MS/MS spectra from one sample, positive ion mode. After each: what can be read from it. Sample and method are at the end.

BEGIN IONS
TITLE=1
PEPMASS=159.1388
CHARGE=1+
83.0513 3
89.0595 23
97.0633 5
103.0748 27 C5H11O2+ loss of C4H8
111.1160 3 C8H15+ loss of CH4O2
114.0902 4
117.0090 3
117.0918 4 C6H13O2+ loss of C3H6
141.0908 6
159.1381 100 precursor
END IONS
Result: Ion C9H19O2+, likely [M+H]+ of C9H18O2; structure open. (p = 0.91). RT 5.1 min.
Candidates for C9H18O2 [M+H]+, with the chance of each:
  Methyl n-octanoate, CCCCCCCC(=O)OC (24%)
  Perlargonic acid, CCCCCCCCC(=O)O (18%)
  butyl (2R)-2-methylbutanoate, CCCCOC(=O)C(C)CC (5%)
  something else (53%)

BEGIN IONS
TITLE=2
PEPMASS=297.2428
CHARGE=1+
121.1016 10 C9H13+
151.1100 13
163.0728 12
261.2254 15
263.2005 23 C17H27O2+ loss of CH6O
277.2149 12
279.2336 42 C18H31O2+ loss of H2O
280.2339 13
281.2114 100 C17H29O3+ loss of CH4
297.2428 15 precursor
END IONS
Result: The ion is C18H33O3+. (p = 0.99). RT 5.3 min.

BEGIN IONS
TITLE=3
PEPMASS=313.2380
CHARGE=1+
105.0358 22
149.0600 87 C9H9O2+
165.1267 15 C11H17O+
268.2609 17
275.1944 15
277.2160 27 C18H29O2+ loss of 2 H2O
278.2228 13 C18H30O2+•
279.2324 13
295.2274 100 C18H31O3+ loss of H2O
296.2310 24
END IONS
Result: The ion is C18H33O4+. (p = 0.97). RT 5.4 min.

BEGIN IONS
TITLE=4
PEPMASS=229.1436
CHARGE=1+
99.0086 70 C4H3O3+
101.0233 100 C4H5O3+
105.0329 46 C7H5O+
117.0176 36 C4H5O4+
119.0323 19
149.0592 93 C9H9O2+ loss of C3H12O2
150.0622 40
155.0706 22 C8H11O3+ loss of C4H10O
157.0869 54 C8H13O3+ loss of C4H8O
211.0980 35
END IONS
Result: The ion is C12H21O4+. (p = 0.92). RT 5.7 min.

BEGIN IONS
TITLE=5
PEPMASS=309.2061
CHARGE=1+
163.0768 9
165.0904 15 C10H13O2+
193.1225 100 C12H17O2+
194.1270 11
263.2014 8 C17H27O2+ loss of CH2O2
291.1967 69 C18H27O3+ loss of H2O
292.1986 15
293.2095 12
307.0932 12
309.2077 16 precursor
END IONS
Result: The ion is C18H29O4+. (p = 0.96). RT 5.9 min.

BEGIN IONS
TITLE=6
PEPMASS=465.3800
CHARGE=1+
85.0999 15
89.0594 24
99.1163 11 C7H15+
113.1318 10 C8H17+
133.0865 45
177.1136 22
221.1398 11
271.2636 10 C17H35O2+
283.1762 54 C12H27O7+
465.3795 100 precursor
END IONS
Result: Ion C25H53O7+, likely [M+H]+ of C25H52O7; structure open. (p = 0.97). RT 6.7 min.
Candidates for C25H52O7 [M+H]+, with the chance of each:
  CCCCCCCCCCCCCOCCOCCOCCOCCOCCOCCO (34%)
  CC(C)CCCCCCCCCCOCCOCCOCCOCCOCCOCCO (13%)
  something else (53%)

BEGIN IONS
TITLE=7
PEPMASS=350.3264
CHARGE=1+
89.0593 18
113.1331 5 C8H17+
127.1492 6
133.0856 21
151.0971 89 C6H15O4+
183.2111 9 C13H27+
271.2630 5 C17H35O2+ loss of C2H9NO2
333.2998 100 C19H41O4+ loss of NH3
334.3021 30
335.3025 6
END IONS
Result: Ion C19H44NO4+, likely [M+NH4]+ of C19H40O4; structure open. (p = 0.92). RT 6.9 min.
Candidates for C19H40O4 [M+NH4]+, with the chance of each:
  2-[2-(2-tridecoxyethoxy)ethoxy]ethanol, CCCCCCCCCCCCCOCCOCCOCCO (50%)
  something else (50%)

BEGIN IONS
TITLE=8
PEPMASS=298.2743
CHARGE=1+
83.0861 5 C6H11+
95.0869 11
103.0753 6 C5H11O2+
109.1002 6 C8H13+
239.2371 41 C16H31O+ loss of C2H5NO
240.2395 8
257.2479 100 C16H33O2+ loss of C2H3N
258.2500 20
275.2577 30
276.2602 6
END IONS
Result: The ion is C18H36NO2+. (p = 0.95). RT 7.7 min.

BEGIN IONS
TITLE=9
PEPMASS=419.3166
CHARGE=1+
85.1016 26 C6H13+
127.1474 54 C9H19+
149.0230 100 C8H5O3+
150.0256 17
167.0358 23
171.1379 11 C10H19O2+
275.1659 14 C17H23O3+
293.1750 21 C17H25O4+
293.2007 9
417.3323 27
END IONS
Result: The ion is C26H43O4+. Likely class: Benzene and substituted derivatives. (p = 0.99). RT 8.9 min.
Candidates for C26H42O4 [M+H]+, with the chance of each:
  Diisononyl phthalate, CC(C)CCCCCCOC(=O)c1ccccc1C(=O)OCCCCCCC(C)C (9%)
  bis(4,6-dimethylheptan-2-yl) benzene-1,2-dicarboxylate, CC(C)CC(C)CC(C)OC(=O)c1ccccc1C(=O)OC(C)CC(C)CC(C)C (8%)
  Di(2,6-dimethyl-4-heptyl) phthalate, CC(C)CC(CC(C)C)OC(=O)c1ccccc1C(=O)OC(CC(C)C)CC(C)C (5%)
  Bis(3,5,5-trimethylhexyl) phthalate, CC(CCOC(=O)c1ccccc1C(=O)OCCC(C)CC(C)(C)C)CC(C)(C)C (3%)
  something else (75%)

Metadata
Organism: Homo sapiens
Instrument: maXis
Preparation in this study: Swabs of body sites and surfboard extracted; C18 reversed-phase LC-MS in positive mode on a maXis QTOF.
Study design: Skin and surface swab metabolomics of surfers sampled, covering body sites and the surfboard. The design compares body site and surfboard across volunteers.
Material: surfboard surface swab
Method: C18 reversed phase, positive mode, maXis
Study: Surferbiome Ireland
